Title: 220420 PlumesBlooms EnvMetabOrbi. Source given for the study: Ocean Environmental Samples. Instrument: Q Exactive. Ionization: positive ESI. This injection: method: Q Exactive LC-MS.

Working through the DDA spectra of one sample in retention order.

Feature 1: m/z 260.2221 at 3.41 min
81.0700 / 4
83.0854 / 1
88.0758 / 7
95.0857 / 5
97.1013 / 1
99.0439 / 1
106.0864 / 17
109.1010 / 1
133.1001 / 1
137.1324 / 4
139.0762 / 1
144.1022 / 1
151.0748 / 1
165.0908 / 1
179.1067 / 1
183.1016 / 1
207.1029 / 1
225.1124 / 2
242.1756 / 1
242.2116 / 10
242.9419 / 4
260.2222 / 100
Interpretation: Composition C14H30NO3+; not identified further.
Assigned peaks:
81.0700 C6H9+
83.0854 C6H11+
88.0758 C4H10NO+
95.0857 C7H11+
97.1013 C7H13+
99.0439 C5H7O2+
106.0864 C4H12NO2+
109.1010 C8H13+
137.1324 C10H17+
139.0762 C8H11O2+
144.1022 C7H14NO2+
242.2116 C14H28NO2+ (loss of H2O)
260.2222 C14H30NO3+ precursor

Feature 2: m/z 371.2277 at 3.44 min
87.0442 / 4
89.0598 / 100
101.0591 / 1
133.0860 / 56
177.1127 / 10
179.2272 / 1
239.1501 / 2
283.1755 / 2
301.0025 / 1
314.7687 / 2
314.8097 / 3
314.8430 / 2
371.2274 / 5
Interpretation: Best structure, with high confidence: Octaethylene glycol, OCCOCCOCCOCCOCCOCCOCCOCCO (C16H34O9, [M+H]+).
Chance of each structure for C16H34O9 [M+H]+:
Octaethylene glycol, OCCOCCOCCOCCOCCOCCOCCOCCO: 0.92
not listed: 0.08
Assigned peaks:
89.0598 C4H9O2+ from *CCOCCO
133.0860 C6H13O3+ from *CCOCCOCCO
177.1127 C8H17O4+ from *CCOCCOCCOCCO
371.2274 C16H35O9+ precursor

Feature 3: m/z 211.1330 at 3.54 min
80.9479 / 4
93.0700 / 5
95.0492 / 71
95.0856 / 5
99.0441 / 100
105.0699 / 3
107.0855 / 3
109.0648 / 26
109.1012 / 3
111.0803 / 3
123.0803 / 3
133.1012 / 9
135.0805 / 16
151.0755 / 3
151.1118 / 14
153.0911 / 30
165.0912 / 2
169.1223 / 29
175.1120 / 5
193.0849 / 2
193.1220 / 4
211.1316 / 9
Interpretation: Composition C12H19O3+; not identified further.
Assigned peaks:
93.0700 C7H9+
95.0492 C6H7O+
95.0856 C7H11+
99.0441 C5H7O2+
109.0648 C7H9O+
133.1012 C10H13+ (loss of C2H6O3)
135.0805 C9H11O+ (loss of C3H8O2)
151.1118 C10H15O+ (loss of C2H4O2)
153.0911 C9H13O2+ (loss of C3H6O)
169.1223 C10H17O2+ (loss of C2H2O)
175.1120 C12H15O+ (loss of 2 H2O)
193.1220 C12H17O2+ (loss of H2O)
211.1316 C12H19O3+ precursor

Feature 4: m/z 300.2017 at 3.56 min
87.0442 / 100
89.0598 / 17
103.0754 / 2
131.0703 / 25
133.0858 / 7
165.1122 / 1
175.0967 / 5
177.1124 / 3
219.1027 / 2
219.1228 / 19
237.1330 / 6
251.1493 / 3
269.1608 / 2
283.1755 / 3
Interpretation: Ion C12H30NO7+, likely [M+NH4]+ of C12H26O7; structure open.
Chance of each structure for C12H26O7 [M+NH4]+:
COC(COCCOCCOCCOCCO)OC: 0.27
not listed: 0.73
Assigned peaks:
87.0442 C4H7O2+
89.0598 C4H9O2+
131.0703 C6H11O3+
133.0858 C6H13O3+
219.1228 C10H19O5+ (loss of C2H11NO2)
237.1330 C10H21O6+ (loss of C2H9NO)

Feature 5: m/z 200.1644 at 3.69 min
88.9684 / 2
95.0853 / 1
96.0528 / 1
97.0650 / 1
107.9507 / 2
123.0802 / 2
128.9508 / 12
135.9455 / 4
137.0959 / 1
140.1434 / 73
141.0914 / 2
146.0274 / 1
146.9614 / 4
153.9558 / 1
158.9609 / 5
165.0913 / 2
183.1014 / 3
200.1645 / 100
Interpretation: Composition C11H22NO2+; not identified further.
Assigned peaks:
140.1434 C9H18N+ (loss of C2H4O2)
200.1645 C11H22NO2+ precursor

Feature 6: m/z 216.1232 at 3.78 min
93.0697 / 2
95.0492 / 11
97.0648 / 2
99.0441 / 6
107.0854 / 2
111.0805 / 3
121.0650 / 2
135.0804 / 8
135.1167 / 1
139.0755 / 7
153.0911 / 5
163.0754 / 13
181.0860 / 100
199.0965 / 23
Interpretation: Composition C10H18NO4+; not identified further.
Assigned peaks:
95.0492 C6H7O+
99.0441 C5H7O2+
135.0804 C9H11O+ (loss of CH7NO3)
139.0755 C8H11O2+ (loss of C2H7NO2)
153.0911 C9H13O2+ (loss of CH5NO2)
163.0754 C10H11O2+ (loss of 2 H2O + NH3)
181.0860 C10H13O3+ (loss of H2O + NH3)
199.0965 C10H15O4+ (loss of NH3)

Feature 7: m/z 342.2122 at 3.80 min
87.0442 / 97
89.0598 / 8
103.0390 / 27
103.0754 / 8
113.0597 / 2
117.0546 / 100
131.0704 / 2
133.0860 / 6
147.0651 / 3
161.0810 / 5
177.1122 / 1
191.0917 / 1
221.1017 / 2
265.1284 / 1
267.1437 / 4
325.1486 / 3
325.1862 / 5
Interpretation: Ion C14H32NO8+, likely [M+NH4]+ of C14H28O8; structure open.
Chance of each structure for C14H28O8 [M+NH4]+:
COC(=O)CCOCCOCCOCCOCCOCCO: 0.11
formylmethyl hexaethylene glycol, O=CCOCCOCCOCCOCCOCCOCCO: 0.05
not listed: 0.84
Assigned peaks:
87.0442 C4H7O2+
89.0598 C4H9O2+
103.0390 C4H7O3+
103.0754 C5H11O2+
117.0546 C5H9O3+
133.0860 C6H13O3+
161.0810 C7H13O4+
267.1437 C11H23O7+ (loss of C3H9NO)
325.1862 C14H29O8+ (loss of NH3)

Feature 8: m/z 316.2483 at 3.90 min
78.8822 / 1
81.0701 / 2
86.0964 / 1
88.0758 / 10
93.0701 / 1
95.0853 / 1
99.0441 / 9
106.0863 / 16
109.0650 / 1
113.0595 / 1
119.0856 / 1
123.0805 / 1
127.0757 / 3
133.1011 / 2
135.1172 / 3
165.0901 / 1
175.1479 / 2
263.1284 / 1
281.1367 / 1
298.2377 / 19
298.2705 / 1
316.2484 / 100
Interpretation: Composition C17H34NO4+; not identified further.
Assigned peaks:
81.0701 C6H9+
86.0964 C5H12N+
88.0758 C4H10NO+
93.0701 C7H9+
95.0853 C7H11+
99.0441 C5H7O2+
106.0863 C4H12NO2+
109.0650 C7H9O+
113.0595 C6H9O2+
119.0856 C9H11+
123.0805 C8H11O+
127.0757 C7H11O2+
133.1011 C10H13+
135.1172 C10H15+
165.0901 C10H13O2+
298.2377 C17H32NO3+ (loss of H2O)
316.2484 C17H34NO4+ precursor

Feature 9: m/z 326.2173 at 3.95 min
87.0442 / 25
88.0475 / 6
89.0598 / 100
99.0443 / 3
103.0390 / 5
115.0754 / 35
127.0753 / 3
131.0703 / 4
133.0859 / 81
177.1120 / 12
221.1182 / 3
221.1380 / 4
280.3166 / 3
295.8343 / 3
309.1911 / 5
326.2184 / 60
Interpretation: Ion C14H32NO7+, likely [M+NH4]+ of C14H28O7; structure open.
Chance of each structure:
21-Crown-7, C1COCCOCCOCCOCCOCCOCCO1 as [M+NH4]+: 0.45
C=COCCOCCOCCOCCOCCOCCO as [M+NH4]+: 0.12
2-methyl-1,3,6,9,12,15,18-heptaoxacycloicosane, CC1OCCOCCOCCOCCOCCOCCO1 as [M+NH4]+: 0.07
NCCOCCOCCOCCOCCOCCOCCO as [M+H]+: 0.03
not listed: 0.33
Assigned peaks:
87.0442 C4H7O2+
89.0598 C4H9O2+
103.0390 C4H7O3+
115.0754 C6H11O2+
131.0703 C6H11O3+
133.0859 C6H13O3+
177.1120 C8H17O4+
221.1380 C10H21O5+
309.1911 C14H29O7+ (loss of NH3)
326.2184 C14H32NO7+ precursor

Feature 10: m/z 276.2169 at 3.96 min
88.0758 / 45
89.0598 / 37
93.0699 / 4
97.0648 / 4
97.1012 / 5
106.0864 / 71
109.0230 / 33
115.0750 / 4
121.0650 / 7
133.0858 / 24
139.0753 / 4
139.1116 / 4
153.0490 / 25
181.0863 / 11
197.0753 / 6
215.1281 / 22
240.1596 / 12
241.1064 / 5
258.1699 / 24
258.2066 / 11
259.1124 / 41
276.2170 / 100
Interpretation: Composition C14H30NO4+; not identified further.
Assigned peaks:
88.0758 C4H10NO+
93.0699 C7H9+
97.0648 C6H9O+
97.1012 C7H13+
106.0864 C4H12NO2+
115.0750 C6H11O2+
121.0650 C8H9O+
139.0753 C8H11O2+
139.1116 C9H15O+
258.2066 C14H28NO3+ (loss of H2O)
276.2170 C14H30NO4+ precursor

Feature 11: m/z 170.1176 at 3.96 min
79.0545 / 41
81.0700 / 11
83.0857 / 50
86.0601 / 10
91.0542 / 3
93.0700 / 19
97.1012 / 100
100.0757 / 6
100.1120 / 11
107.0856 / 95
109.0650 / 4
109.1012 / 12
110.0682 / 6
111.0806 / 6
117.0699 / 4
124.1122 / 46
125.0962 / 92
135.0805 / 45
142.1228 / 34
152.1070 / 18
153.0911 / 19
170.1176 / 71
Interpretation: Composition C9H16NO2+; not identified further.
Assigned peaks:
79.0545 C6H7+ (loss of C3H9NO2)
81.0700 C6H9+ (loss of C3H7NO2)
83.0857 C6H11+ (loss of C3H5NO2)
86.0601 C4H8NO+ (loss of C5H8O)
93.0700 C7H9+ (loss of C2H7NO2)
97.1012 C7H13+ (loss of C2H3NO2)
100.0757 C5H10NO+ (loss of C4H6O)
100.1120 C6H14N+ (loss of C3H2O2)
107.0856 C8H11+ (loss of CH5NO2)
109.1012 C8H13+ (loss of CH3NO2)
111.0806 C7H11O+ (loss of C2H5NO)
117.0699 C9H9+ (loss of 2 H2O + NH3)
124.1122 C8H14N+ (loss of CH2O2)
125.0962 C8H13O+ (loss of CH3NO)
135.0805 C9H11O+ (loss of H2O + NH3)
142.1228 C8H16NO+ (loss of CO)
152.1070 C9H14NO+ (loss of H2O)
153.0911 C9H13O2+ (loss of NH3)
170.1176 C9H16NO2+ precursor

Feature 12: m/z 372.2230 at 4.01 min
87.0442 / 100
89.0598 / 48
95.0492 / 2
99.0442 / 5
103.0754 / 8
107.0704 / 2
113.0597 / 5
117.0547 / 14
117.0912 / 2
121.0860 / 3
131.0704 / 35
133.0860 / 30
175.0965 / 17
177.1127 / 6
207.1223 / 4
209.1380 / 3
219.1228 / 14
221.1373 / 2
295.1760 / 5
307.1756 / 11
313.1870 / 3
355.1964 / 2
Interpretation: Ion C15H34NO9+, likely [M+NH4]+ of C15H30O9; structure open.
Chance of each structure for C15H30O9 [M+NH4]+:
O=C(O)CCOCCOCCOCCOCCOCCOCCO: 0.12
CC(=O)OCCOCCOCCOCCOCCOCCOCO (in silico): 0.05
CC(=O)OCOCCOCCOCCOCCOCCOCCO (in silico): 0.04
not listed: 0.79
Assigned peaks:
87.0442 C4H7O2+
89.0598 C4H9O2+
99.0442 C5H7O2+
103.0754 C5H11O2+
113.0597 C6H9O2+
117.0547 C5H9O3+
131.0704 C6H11O3+
133.0860 C6H13O3+
175.0965 C8H15O4+
177.1127 C8H17O4+
295.1760 C13H27O7+ (loss of C2H7NO2)
307.1756 C14H27O7+ (loss of CH7NO2)
